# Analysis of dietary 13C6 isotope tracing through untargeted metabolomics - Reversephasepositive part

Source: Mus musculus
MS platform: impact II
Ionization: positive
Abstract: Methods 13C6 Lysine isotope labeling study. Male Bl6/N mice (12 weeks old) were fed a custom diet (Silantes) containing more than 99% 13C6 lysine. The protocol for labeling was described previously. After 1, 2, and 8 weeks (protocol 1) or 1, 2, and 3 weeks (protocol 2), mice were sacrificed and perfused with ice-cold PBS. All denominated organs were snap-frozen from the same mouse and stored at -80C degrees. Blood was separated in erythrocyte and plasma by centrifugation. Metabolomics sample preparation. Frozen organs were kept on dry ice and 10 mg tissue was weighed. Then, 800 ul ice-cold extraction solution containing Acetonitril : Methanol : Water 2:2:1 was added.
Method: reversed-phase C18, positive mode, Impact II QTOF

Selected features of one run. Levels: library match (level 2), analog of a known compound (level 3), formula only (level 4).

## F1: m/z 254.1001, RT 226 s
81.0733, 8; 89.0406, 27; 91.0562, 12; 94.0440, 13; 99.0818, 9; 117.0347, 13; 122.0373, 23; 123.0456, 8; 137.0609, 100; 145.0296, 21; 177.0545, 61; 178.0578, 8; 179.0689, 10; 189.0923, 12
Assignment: The ion is C12H16NO5+. Estimated probability 0.98.
Peak assignments: 99.0818 = C6H11O+; 117.0347 = C8H5O+; 122.0373 = C7H6O2+•; 123.0456 = C7H7O2+; 137.0609 = C8H9O2+; 145.0296 = C9H5O2+; 177.0545 = C10H9O3+ loss of C2H7NO2

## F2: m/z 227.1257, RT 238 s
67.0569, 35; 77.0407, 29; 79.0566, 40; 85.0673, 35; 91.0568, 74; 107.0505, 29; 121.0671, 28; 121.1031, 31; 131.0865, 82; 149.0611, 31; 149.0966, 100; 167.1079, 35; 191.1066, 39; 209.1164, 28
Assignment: Ion C12H19O4+, likely [M+H]+ of C12H18O4; structure open. Class: Fatty Acyls. Estimated probability 0.95.
Peak assignments: 107.0505 = C7H7O+; 131.0865 = C10H11+ loss of C2H8O4; 149.0611 = C9H9O2+ loss of C3H10O2; 149.0966 = C10H13O+ loss of C2H6O3; 167.1079 = C10H15O2+ loss of C2H4O2; 191.1066 = C12H15O2+ loss of 2 H2O
Chance of each structure for C12H18O4 [M+H]+: 12-hydroxyjasmonic acid, O=C(O)CC1CCC(=O)C1CC=CCCO, p=0.45; 4'-hydroxyjasmonic acid, CC(O)C=CCC1C(=O)CCC1CC(=O)O, p=0.08; 8-hydroxyjasmonic acid, CCC=CC(O)C1C(=O)CCC1CC(=O)O, p=0.04; not listed, p=0.43

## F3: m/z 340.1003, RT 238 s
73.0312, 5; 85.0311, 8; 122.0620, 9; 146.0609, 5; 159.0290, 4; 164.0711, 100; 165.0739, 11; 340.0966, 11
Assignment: Ion C15H18NO8+, likely [M+H]+ of C15H17NO8; structure open. Class: Organooxygen compounds. Estimated probability 0.96.
Peak assignments: 146.0609 = C9H8NO+; 159.0290 = C6H7O5+; 164.0711 = C9H10NO2+
Chance of each structure for C15H17NO8 [M+H]+: O=C1CCc2cc(OC3OC(C(=O)O)C(O)C(O)C3O)ccc2N1, p=0.29; C=CC(=O)Nc1ccc(OC2OC(C(=O)O)C(O)C(O)C2O)cc1, p=0.04; 5-Hydroxy-6-methoxyindole glucuronide, COc1cc2[nH]ccc2cc1OC1OC(C(=O)O)C(O)C(O)C1O, p=0.04; not listed, p=0.63

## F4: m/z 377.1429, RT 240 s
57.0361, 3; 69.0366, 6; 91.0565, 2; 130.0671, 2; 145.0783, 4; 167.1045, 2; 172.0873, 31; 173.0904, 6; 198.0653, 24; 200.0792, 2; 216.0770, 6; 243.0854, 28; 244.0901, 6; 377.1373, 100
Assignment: Formula C17H20N4O6, ion [M+H]+. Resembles Riboflavin (n1c2c(=O)[nH]c(=O)nc-2n(CC(O)C(O)C(O)CO)c2cc(C)c(C)cc12) but not peak for peak; possibly an isomer. Class: Organoheterocyclic compounds / Pteridines and derivatives.
Peak assignments: 172.0873 = C10H10N3+; 198.0653 = C8H10N2O4+•; 216.0770 = C11H10N3O2+; 243.0854 = C9H13N3O5+•

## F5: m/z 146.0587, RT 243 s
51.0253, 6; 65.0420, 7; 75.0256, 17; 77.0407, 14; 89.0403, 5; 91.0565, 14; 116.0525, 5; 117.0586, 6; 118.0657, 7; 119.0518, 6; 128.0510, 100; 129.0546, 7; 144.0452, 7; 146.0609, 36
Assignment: The ion is C9H8NO+. May be an in-source fragment. Estimated probability 0.97.
Peak assignments: 118.0657 = C8H8N+ loss of CO; 128.0510 = C9H6N+ loss of H2O; 146.0609 = C9H8NO+ (precursor)

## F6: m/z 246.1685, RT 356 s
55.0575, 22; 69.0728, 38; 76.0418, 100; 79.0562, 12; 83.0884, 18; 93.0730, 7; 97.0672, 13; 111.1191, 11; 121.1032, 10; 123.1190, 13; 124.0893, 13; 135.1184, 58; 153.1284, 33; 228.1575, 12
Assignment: 3-hydroxydecanoyl glycine, C12H23NO4, [M+H]+, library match (level 2). SMILES C(CCCCCC)C(O)CC(=O)NCC(=O)O.
Peak assignments: 135.1184 = C10H15+; 153.1284 = C10H17O+ loss of C2H7NO3

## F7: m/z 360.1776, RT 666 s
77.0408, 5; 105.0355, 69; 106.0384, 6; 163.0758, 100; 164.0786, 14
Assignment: The ion is C20H26NO5+. Another ion of the same compound would help confirm this. Estimated probability 0.94.
Peak assignments: 163.0758 = C10H11O2+
